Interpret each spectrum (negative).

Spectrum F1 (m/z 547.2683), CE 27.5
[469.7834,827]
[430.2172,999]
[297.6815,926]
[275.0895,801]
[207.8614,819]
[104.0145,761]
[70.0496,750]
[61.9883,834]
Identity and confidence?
Unassigned.

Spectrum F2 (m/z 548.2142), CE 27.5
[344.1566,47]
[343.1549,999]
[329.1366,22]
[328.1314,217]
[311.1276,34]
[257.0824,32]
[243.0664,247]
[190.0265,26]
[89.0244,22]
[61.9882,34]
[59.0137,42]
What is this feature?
Not annotated.

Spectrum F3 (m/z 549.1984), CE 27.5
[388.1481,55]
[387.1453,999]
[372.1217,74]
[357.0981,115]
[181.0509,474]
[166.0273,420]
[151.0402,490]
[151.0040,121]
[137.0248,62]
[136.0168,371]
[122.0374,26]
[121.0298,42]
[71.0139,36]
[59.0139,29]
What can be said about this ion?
C27H33O12-; most likely C27H34O12 as [M-H]-. No structure assigned.
Assigned peaks: 387.1453 C21H23O7- | 357.0981 C19H17O7- | 181.0509 C9H9O4- | 166.0273 C8H6O4-• | 151.0402 C8H7O3- | 137.0248 C7H5O3- | 136.0168 C7H4O3-• | 121.0298 C7H5O2-
Candidates for C27H34O12 [M-H]-, with the chance of each: Eucommin A, COc1cc(C2OCC3C(c4cc(OC)c(OC5OC(CO)C(O)C(O)C5O)c(OC)c4)OCC23)ccc1O (0.16) | Isoeucommin A, COc1cc(C2OCC3C(c4cc(OC)c(O)c(OC)c4)OCC23)ccc1OC1OC(CO)C(O)C(O)C1O (0.06) | not listed (0.78)

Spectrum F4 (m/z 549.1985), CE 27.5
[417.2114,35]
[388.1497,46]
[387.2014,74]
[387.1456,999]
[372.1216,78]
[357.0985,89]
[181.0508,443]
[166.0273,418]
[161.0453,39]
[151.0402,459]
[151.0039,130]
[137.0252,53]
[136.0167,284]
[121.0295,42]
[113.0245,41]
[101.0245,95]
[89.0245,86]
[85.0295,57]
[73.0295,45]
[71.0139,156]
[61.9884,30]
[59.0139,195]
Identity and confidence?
C27H33O12-; most likely C27H34O12 as [M-H]-. No structure assigned. Class: Lignan glycosides.
Assigned peaks: 387.1456 C21H23O7- | 357.0985 C19H17O7- | 181.0508 C9H9O4- | 166.0273 C8H6O4-• | 151.0402 C8H7O3- | 137.0252 C7H5O3- | 136.0167 C7H4O3-• | 121.0295 C7H5O2- | 113.0245 C5H5O3- | 101.0245 C4H5O3- | 89.0245 C3H5O3- | 85.0295 C4H5O2- | 73.0295 C3H5O2- | 71.0139 C3H3O2- | 59.0139 C2H3O2-
Candidates for C27H34O12 [M-H]-, with the chance of each: Eucommin A, COc1cc(C2OCC3C(c4cc(OC)c(OC5OC(CO)C(O)C(O)C5O)c(OC)c4)OCC23)ccc1O (0.16) | Isoeucommin A, COc1cc(C2OCC3C(c4cc(OC)c(O)c(OC)c4)OCC23)ccc1OC1OC(CO)C(O)C(O)C1O (0.06) | not listed (0.78)

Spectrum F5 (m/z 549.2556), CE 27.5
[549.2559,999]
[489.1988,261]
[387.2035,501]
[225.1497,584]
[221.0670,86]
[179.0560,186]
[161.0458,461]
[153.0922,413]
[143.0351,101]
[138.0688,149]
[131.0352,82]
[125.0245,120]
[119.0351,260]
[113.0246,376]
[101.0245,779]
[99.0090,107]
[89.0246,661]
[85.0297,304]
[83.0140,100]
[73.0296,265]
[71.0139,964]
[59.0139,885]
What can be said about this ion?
Ion formula C25H41O13-; adduct and structure open.
Assigned peaks: 549.2559 C25H41O13- precursor | 489.1988 C22H33O12- (C3H8O lost) | 387.2035 C19H31O8- | 225.1497 C13H21O3- | 221.0670 C8H13O7- | 179.0560 C6H11O6- | 161.0458 C6H9O5- | 153.0922 C9H13O2- | 143.0351 C6H7O4- | 138.0688 C8H10O2-• | 131.0352 C5H7O4- | 125.0245 C6H5O3- | 119.0351 C4H7O4- | 113.0246 C5H5O3- | 101.0245 C4H5O3- | 99.0090 C4H3O3- | 89.0246 C3H5O3- | 85.0297 C4H5O2- | 83.0140 C4H3O2- | 73.0296 C3H5O2- | 71.0139 C3H3O2- | 59.0139 C2H3O2-

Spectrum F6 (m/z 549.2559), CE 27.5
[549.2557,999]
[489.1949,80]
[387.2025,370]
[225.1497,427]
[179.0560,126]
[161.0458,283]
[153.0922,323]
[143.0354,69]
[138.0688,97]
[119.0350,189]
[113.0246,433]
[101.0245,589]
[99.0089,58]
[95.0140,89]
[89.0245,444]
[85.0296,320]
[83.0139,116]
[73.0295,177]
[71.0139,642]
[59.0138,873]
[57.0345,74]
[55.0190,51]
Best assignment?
Ion formula C25H41O13-; adduct and structure open.
Assigned peaks: 549.2557 C25H41O13- precursor | 387.2025 C19H31O8- | 225.1497 C13H21O3- | 179.0560 C6H11O6- | 161.0458 C6H9O5- | 153.0922 C9H13O2- | 143.0354 C6H7O4- | 138.0688 C8H10O2-• | 119.0350 C4H7O4- | 113.0246 C5H5O3- | 101.0245 C4H5O3- | 99.0089 C4H3O3- | 95.0140 C5H3O2- | 89.0245 C3H5O3- | 85.0296 C4H5O2- | 83.0139 C4H3O2- | 73.0295 C3H5O2- | 71.0139 C3H3O2- | 59.0138 C2H3O2- | 57.0345 C3H5O- | 55.0190 C3H3O-

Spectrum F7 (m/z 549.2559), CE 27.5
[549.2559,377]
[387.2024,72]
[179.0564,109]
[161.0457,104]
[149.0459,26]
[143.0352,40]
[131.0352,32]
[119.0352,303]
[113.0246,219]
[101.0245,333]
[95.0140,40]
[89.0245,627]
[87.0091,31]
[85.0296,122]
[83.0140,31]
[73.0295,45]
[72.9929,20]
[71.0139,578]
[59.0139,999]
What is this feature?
C25H41O13-; most likely C25H42O13 as [M-H]-. No structure assigned.
Assigned peaks: 549.2559 C25H41O13- precursor | 387.2024 C19H31O8- | 179.0564 C6H11O6- | 161.0457 C6H9O5- | 143.0352 C6H7O4- | 119.0352 C4H7O4- | 113.0246 C5H5O3- | 101.0245 C4H5O3- | 95.0140 C5H3O2- | 89.0245 C3H5O3- | 85.0296 C4H5O2- | 73.0295 C3H5O2- | 71.0139 C3H3O2- | 59.0139 C2H3O2-

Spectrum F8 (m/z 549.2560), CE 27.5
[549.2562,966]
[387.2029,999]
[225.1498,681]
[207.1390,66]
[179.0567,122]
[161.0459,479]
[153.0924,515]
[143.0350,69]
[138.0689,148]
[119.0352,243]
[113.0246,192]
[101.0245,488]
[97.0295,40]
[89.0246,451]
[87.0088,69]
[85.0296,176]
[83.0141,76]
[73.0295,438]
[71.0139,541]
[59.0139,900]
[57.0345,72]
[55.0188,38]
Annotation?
Ion formula C25H41O13-; adduct and structure open.
Assigned peaks: 549.2562 C25H41O13- precursor | 387.2029 C19H31O8- | 225.1498 C13H21O3- | 207.1390 C13H19O2- | 179.0567 C6H11O6- | 161.0459 C6H9O5- | 153.0924 C9H13O2- | 143.0350 C6H7O4- | 138.0689 C8H10O2-• | 119.0352 C4H7O4- | 113.0246 C5H5O3- | 101.0245 C4H5O3- | 97.0295 C5H5O2- | 89.0246 C3H5O3- | 87.0088 C3H3O3- | 85.0296 C4H5O2- | 83.0141 C4H3O2- | 73.0295 C3H5O2- | 71.0139 C3H3O2- | 59.0139 C2H3O2- | 57.0345 C3H5O-

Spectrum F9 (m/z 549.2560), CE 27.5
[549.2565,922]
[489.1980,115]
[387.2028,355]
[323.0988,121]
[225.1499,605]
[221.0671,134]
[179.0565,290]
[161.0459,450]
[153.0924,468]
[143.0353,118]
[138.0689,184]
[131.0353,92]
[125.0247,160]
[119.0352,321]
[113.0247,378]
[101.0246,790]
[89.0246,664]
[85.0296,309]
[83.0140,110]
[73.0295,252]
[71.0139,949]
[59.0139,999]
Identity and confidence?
Ion formula C25H41O13-; adduct and structure open.
Assigned peaks: 549.2565 C25H41O13- precursor | 489.1980 C22H33O12- (C3H8O lost) | 387.2028 C19H31O8- | 323.0988 C12H19O10- | 225.1499 C13H21O3- | 221.0671 C8H13O7- | 179.0565 C6H11O6- | 161.0459 C6H9O5- | 153.0924 C9H13O2- | 143.0353 C6H7O4- | 138.0689 C8H10O2-• | 131.0353 C5H7O4- | 125.0247 C6H5O3- | 119.0352 C4H7O4- | 113.0247 C5H5O3- | 101.0246 C4H5O3- | 89.0246 C3H5O3- | 85.0296 C4H5O2- | 83.0140 C4H3O2- | 73.0295 C3H5O2- | 71.0139 C3H3O2- | 59.0139 C2H3O2-

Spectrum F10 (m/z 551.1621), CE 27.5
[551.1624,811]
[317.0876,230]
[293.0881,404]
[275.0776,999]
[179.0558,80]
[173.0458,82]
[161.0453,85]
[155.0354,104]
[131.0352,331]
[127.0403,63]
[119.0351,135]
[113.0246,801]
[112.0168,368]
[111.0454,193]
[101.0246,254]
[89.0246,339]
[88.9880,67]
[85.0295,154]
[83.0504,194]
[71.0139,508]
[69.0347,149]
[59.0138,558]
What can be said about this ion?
Ion formula probably C22H31O16-.
Assigned peaks: 551.1624 C22H31O16- precursor | 317.0876 C13H17O9- | 293.0881 C11H17O9- | 275.0776 C11H15O8- | 179.0558 C6H11O6- | 173.0458 C7H9O5- | 161.0453 C6H9O5- | 155.0354 C7H7O4- | 131.0352 C5H7O4- | 127.0403 C6H7O3- | 119.0351 C4H7O4- | 113.0246 C5H5O3- | 112.0168 C5H4O3-• | 111.0454 C6H7O2- | 101.0246 C4H5O3- | 89.0246 C3H5O3- | 88.9880 C2HO4- | 85.0295 C4H5O2- | 83.0504 C5H7O- | 71.0139 C3H3O2- | 69.0347 C4H5O- | 59.0138 C2H3O2-

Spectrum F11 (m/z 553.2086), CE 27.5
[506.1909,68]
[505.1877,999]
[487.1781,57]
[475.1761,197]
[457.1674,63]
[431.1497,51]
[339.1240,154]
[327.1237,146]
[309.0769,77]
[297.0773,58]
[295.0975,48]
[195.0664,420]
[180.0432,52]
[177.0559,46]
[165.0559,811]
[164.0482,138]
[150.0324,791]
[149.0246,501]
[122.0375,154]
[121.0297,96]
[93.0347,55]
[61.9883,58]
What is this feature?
C30H33O10-; most likely C30H34O10 as [M-H]-. No structure assigned.
Assigned peaks: 505.1877 C29H29O8- (CH4O2 lost) | 487.1781 C29H27O7- (CH6O3 lost) | 475.1761 C28H27O7- (C2H6O3 lost) | 457.1674 C28H25O6- (C2H8O4 lost) | 431.1497 C26H23O6- | 339.1240 C20H19O5- | 327.1237 C19H19O5- | 309.0769 C18H13O5- | 297.0773 C17H13O5- | 295.0975 C18H15O4- | 195.0664 C10H11O4- | 177.0559 C10H9O3- | 165.0559 C9H9O3- | 164.0482 C9H8O3-• | 150.0324 C8H6O3-• | 149.0246 C8H5O3- | 122.0375 C7H6O2-• | 121.0297 C7H5O2- | 93.0347 C6H5O-
Candidates for C30H34O10 [M-H]-, with the chance of each: COc1cc(C(O)C(CO)Oc2ccc(C3Oc4c(OC)cc(C=CCO)cc4C3CO)cc2OC)ccc1O (0.38) | COc1cc(CC2(O)COC(c3cc4c(c(OC)c3)OC(CO)(c3ccc(O)c(OC)c3)C4)C2CO)ccc1O (0.04) | Lappaol E, COc1cc(CC2C(=O)OCC2Cc2ccc(OC(CO)C(O)c3ccc(O)c(OC)c3)c(OC)c2)ccc1O (0.04) | not listed (0.54)

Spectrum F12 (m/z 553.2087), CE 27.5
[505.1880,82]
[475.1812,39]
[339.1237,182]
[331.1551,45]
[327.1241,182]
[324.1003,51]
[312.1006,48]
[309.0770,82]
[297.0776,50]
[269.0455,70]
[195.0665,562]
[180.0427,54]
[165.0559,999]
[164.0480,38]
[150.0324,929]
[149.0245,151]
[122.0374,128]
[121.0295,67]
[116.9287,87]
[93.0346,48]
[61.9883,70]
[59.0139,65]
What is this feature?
C30H33O10-; most likely C30H34O10 as [M-H]-. No structure assigned.
Assigned peaks: 505.1880 C29H29O8- (CH4O2 lost) | 339.1237 C20H19O5- | 331.1551 C19H23O5- | 327.1241 C19H19O5- | 309.0770 C18H13O5- | 297.0776 C17H13O5- | 269.0455 C15H9O5- | 195.0665 C10H11O4- | 165.0559 C9H9O3- | 150.0324 C8H6O3-• | 149.0245 C8H5O3- | 122.0374 C7H6O2-• | 121.0295 C7H5O2- | 93.0346 C6H5O- | 59.0139 C2H3O2-
Candidates for C30H34O10 [M-H]-, with the chance of each: COc1cc(C(O)C(CO)Oc2ccc(C3Oc4c(OC)cc(C=CCO)cc4C3CO)cc2OC)ccc1O (0.08) | COc1cc(C(O)C(CO)Oc2ccc(C3OCC4C(c5ccc(O)c(OC)c5)OCC34)cc2OC)ccc1O (0.06) | not listed (0.86)

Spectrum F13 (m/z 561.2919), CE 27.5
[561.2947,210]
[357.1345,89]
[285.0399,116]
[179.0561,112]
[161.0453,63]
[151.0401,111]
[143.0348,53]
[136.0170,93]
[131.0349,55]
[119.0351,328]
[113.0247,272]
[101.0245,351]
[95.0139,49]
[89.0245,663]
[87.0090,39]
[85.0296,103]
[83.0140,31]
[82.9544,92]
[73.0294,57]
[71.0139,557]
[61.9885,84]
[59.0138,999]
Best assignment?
Ion formula C27H45O12-; adduct and structure open.
Assigned peaks: 561.2947 C27H45O12- precursor | 285.0399 C15H9O6- | 179.0561 C6H11O6- | 161.0453 C6H9O5- | 151.0401 C8H7O3- | 143.0348 C6H7O4- | 131.0349 C5H7O4- | 119.0351 C4H7O4- | 113.0247 C5H5O3- | 101.0245 C4H5O3- | 95.0139 C5H3O2- | 89.0245 C3H5O3- | 85.0296 C4H5O2- | 73.0294 C3H5O2- | 71.0139 C3H3O2- | 59.0138 C2H3O2-

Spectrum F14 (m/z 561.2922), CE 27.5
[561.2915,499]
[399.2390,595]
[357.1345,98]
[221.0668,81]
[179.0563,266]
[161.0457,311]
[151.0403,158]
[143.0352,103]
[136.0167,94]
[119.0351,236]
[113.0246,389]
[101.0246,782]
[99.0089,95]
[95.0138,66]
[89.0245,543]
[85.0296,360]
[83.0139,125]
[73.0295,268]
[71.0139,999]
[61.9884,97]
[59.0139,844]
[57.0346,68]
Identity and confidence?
Ion formula C27H45O12-; adduct and structure open.
Assigned peaks: 561.2915 C27H45O12- precursor | 399.2390 C21H35O7- | 221.0668 C8H13O7- | 179.0563 C6H11O6- | 161.0457 C6H9O5- | 151.0403 C8H7O3- | 143.0352 C6H7O4- | 119.0351 C4H7O4- | 113.0246 C5H5O3- | 101.0246 C4H5O3- | 99.0089 C4H3O3- | 95.0138 C5H3O2- | 89.0245 C3H5O3- | 85.0296 C4H5O2- | 83.0139 C4H3O2- | 73.0295 C3H5O2- | 71.0139 C3H3O2- | 59.0139 C2H3O2- | 57.0346 C3H5O-

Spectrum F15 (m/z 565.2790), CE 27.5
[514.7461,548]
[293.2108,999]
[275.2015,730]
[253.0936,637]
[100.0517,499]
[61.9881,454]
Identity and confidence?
No confident match or formula.

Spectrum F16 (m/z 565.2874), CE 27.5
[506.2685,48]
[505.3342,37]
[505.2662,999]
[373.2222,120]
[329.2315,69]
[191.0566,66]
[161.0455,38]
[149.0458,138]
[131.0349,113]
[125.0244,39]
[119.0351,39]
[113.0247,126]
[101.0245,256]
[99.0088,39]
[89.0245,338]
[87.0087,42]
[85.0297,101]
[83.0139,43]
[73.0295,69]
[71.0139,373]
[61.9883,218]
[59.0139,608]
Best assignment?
Ion formula C26H45O13-; adduct and structure open.
Assigned peaks: 505.2662 C24H41O11- (C2H4O2 lost) | 373.2222 C19H33O7- | 191.0566 C7H11O6- | 149.0458 C5H9O5- | 131.0349 C5H7O4- | 113.0247 C5H5O3- | 101.0245 C4H5O3- | 89.0245 C3H5O3- | 87.0087 C3H3O3- | 85.0297 C4H5O2- | 83.0139 C4H3O2- | 73.0295 C3H5O2- | 71.0139 C3H3O2- | 59.0139 C2H3O2-

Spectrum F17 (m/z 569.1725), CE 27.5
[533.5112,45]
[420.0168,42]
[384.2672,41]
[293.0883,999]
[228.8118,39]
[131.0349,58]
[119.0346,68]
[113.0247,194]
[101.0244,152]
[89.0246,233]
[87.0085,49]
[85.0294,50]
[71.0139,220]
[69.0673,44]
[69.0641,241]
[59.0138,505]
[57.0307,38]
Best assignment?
C22H33O17-; most likely C22H34O17 as [M-H]-. No structure assigned.
Assigned peaks: 293.0883 C11H17O9- | 131.0349 C5H7O4- | 119.0346 C4H7O4- | 113.0247 C5H5O3- | 101.0244 C4H5O3- | 89.0246 C3H5O3- | 87.0085 C3H3O3- | 85.0294 C4H5O2- | 71.0139 C3H3O2- | 59.0138 C2H3O2-

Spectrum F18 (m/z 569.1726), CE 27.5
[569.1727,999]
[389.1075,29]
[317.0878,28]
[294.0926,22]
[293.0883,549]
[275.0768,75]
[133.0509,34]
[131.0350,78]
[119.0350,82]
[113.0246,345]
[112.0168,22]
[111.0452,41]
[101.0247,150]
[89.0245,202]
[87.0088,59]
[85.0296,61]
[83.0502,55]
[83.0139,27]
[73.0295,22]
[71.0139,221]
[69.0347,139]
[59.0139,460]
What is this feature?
C22H33O17-; most likely C22H34O17 as [M-H]-. No structure assigned.
Assigned peaks: 569.1727 C22H33O17- precursor | 317.0878 C13H17O9- | 293.0883 C11H17O9- | 275.0768 C11H15O8- | 133.0509 C5H9O4- | 131.0350 C5H7O4- | 119.0350 C4H7O4- | 113.0246 C5H5O3- | 111.0452 C6H7O2- | 101.0247 C4H5O3- | 89.0245 C3H5O3- | 87.0088 C3H3O3- | 85.0296 C4H5O2- | 83.0502 C5H7O- | 83.0139 C4H3O2- | 73.0295 C3H5O2- | 71.0139 C3H3O2- | 69.0347 C4H5O- | 59.0139 C2H3O2-

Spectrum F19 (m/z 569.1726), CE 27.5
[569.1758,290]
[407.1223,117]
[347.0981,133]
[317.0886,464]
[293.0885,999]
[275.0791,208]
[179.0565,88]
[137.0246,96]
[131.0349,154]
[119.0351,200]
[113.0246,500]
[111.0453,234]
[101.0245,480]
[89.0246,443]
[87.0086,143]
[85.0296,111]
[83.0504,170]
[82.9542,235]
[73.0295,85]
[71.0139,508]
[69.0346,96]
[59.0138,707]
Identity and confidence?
Ion formula C22H33O17-; adduct and structure open.
Assigned peaks: 569.1758 C22H33O17- precursor | 347.0981 C14H19O10- | 317.0886 C13H17O9- | 293.0885 C11H17O9- | 179.0565 C6H11O6- | 137.0246 C7H5O3- | 131.0349 C5H7O4- | 119.0351 C4H7O4- | 113.0246 C5H5O3- | 111.0453 C6H7O2- | 101.0245 C4H5O3- | 89.0246 C3H5O3- | 87.0086 C3H3O3- | 85.0296 C4H5O2- | 83.0504 C5H7O- | 73.0295 C3H5O2- | 71.0139 C3H3O2- | 69.0346 C4H5O- | 59.0138 C2H3O2-

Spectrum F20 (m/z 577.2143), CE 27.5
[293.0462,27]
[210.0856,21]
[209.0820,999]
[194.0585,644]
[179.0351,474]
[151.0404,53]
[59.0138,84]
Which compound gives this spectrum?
Ion formula C25H37O15-; adduct and structure open. Class: Organooxygen compounds.
Assigned peaks: 209.0820 C11H13O4- | 194.0585 C10H10O4-• | 179.0351 C9H7O4- | 151.0404 C8H7O3- | 59.0138 C2H3O2-

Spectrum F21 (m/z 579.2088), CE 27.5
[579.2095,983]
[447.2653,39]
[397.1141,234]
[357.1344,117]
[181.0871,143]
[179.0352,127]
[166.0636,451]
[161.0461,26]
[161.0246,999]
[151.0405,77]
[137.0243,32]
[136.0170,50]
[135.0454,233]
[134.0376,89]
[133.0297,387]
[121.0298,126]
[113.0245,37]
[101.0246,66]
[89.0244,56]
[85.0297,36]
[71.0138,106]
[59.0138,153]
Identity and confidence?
C28H35O13-; most likely C28H36O13 as [M-H]-. No structure assigned.
Assigned peaks: 579.2095 C28H35O13- precursor | 397.1141 C18H21O10- | 357.1344 C20H21O6- | 181.0871 C10H13O3- | 179.0352 C9H7O4- | 166.0636 C9H10O3-• | 161.0246 C9H5O3- | 151.0405 C8H7O3- | 135.0454 C8H7O2- | 133.0297 C8H5O2- | 121.0298 C7H5O2- | 101.0246 C4H5O3- | 89.0244 C3H5O3- | 71.0138 C3H3O2- | 59.0138 C2H3O2-
Candidates for C28H36O13 [M-H]-, with the chance of each: COc1cc(CCCO)ccc1OC(COC(=O)C=Cc1ccc(O)c(O)c1)COC1OC(CO)C(O)C(O)C1O (in silico) (0.16) | not listed (0.84)

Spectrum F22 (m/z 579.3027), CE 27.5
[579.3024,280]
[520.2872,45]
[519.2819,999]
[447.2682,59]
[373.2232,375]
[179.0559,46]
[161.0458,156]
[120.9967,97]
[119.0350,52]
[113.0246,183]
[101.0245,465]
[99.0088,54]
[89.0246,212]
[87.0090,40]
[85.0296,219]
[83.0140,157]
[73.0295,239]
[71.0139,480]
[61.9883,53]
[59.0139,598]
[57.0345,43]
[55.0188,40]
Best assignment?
Ion formula C27H47O13-; adduct and structure open.
Assigned peaks: 579.3024 C27H47O13- precursor | 519.2819 C25H43O11- (C2H4O2 lost) | 373.2232 C19H33O7- | 179.0559 C6H11O6- | 161.0458 C6H9O5- | 119.0350 C4H7O4- | 113.0246 C5H5O3- | 101.0245 C4H5O3- | 99.0088 C4H3O3- | 89.0246 C3H5O3- | 87.0090 C3H3O3- | 85.0296 C4H5O2- | 83.0140 C4H3O2- | 73.0295 C3H5O2- | 71.0139 C3H3O2- | 59.0139 C2H3O2- | 57.0345 C3H5O- | 55.0188 C3H3O-

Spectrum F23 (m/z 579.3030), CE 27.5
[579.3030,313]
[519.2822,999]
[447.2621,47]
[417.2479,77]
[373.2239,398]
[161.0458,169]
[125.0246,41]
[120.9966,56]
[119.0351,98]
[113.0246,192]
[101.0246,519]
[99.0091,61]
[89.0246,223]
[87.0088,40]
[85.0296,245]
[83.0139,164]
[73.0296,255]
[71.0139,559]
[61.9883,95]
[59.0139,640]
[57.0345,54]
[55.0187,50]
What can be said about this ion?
Ion formula C27H47O13-; adduct and structure open.
Assigned peaks: 579.3030 C27H47O13- precursor | 519.2822 C25H43O11- (C2H4O2 lost) | 447.2621 C22H39O9- | 417.2479 C21H37O8- | 373.2239 C19H33O7- | 161.0458 C6H9O5- | 125.0246 C6H5O3- | 119.0351 C4H7O4- | 113.0246 C5H5O3- | 101.0246 C4H5O3- | 99.0091 C4H3O3- | 89.0246 C3H5O3- | 87.0088 C3H3O3- | 85.0296 C4H5O2- | 83.0139 C4H3O2- | 73.0296 C3H5O2- | 71.0139 C3H3O2- | 59.0139 C2H3O2- | 57.0345 C3H5O- | 55.0187 C3H3O-

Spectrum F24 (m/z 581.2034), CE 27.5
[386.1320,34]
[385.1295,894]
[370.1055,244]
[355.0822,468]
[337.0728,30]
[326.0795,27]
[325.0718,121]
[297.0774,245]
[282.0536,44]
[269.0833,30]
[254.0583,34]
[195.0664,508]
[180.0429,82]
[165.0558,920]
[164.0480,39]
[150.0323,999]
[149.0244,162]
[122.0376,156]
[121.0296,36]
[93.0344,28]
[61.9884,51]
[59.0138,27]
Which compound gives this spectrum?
C31H33O11-; most likely C31H34O11 as [M-H]-. No structure assigned.
Assigned peaks: 385.1295 C21H21O7- | 370.1055 C20H18O7-• | 355.0822 C19H15O7- | 325.0718 C18H13O6- | 297.0774 C17H13O5- | 195.0664 C10H11O4- | 165.0558 C9H9O3- | 150.0323 C8H6O3-• | 149.0244 C8H5O3- | 122.0376 C7H6O2-•
Candidates for C31H34O11 [M-H]-, with the chance of each: buddlenol A, COc1cc(C(O)C(CO)Oc2c(OC)cc(C3Oc4c(OC)cc(C=CC=O)cc4C3CO)cc2OC)ccc1O (0.18) | not listed (0.82)

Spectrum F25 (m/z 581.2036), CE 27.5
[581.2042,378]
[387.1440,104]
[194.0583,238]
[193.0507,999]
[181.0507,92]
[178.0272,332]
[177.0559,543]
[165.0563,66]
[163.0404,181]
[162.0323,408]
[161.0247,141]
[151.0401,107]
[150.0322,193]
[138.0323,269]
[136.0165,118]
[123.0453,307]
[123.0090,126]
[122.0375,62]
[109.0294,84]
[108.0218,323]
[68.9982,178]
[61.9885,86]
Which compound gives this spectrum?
C31H33O11-; most likely C31H34O11 as [M-H]-. No structure assigned.
Assigned peaks: 581.2042 C31H33O11- precursor | 387.1440 C21H23O7- | 194.0583 C10H10O4-• | 193.0507 C10H9O4- | 181.0507 C9H9O4- | 178.0272 C9H6O4-• | 177.0559 C10H9O3- | 165.0563 C9H9O3- | 163.0404 C9H7O3- | 162.0323 C9H6O3-• | 161.0247 C9H5O3- | 151.0401 C8H7O3- | 150.0322 C8H6O3-• | 138.0323 C7H6O3-• | 136.0165 C7H4O3-• | 123.0453 C7H7O2- | 109.0294 C6H5O2- | 108.0218 C6H4O2-• | 68.9982 C3HO2-
Candidates for C31H34O11 [M-H]-, with the chance of each: COc1cc(C(=O)C(CO)Oc2c(OC)cc(C3Oc4c(OC)cc(C=CCO)cc4C3CO)cc2OC)ccc1O (in silico) (0.13) | not listed (0.87)

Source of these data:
Species named by the depositors: Clematis chinensis
Acquired on: Q Exactive
Data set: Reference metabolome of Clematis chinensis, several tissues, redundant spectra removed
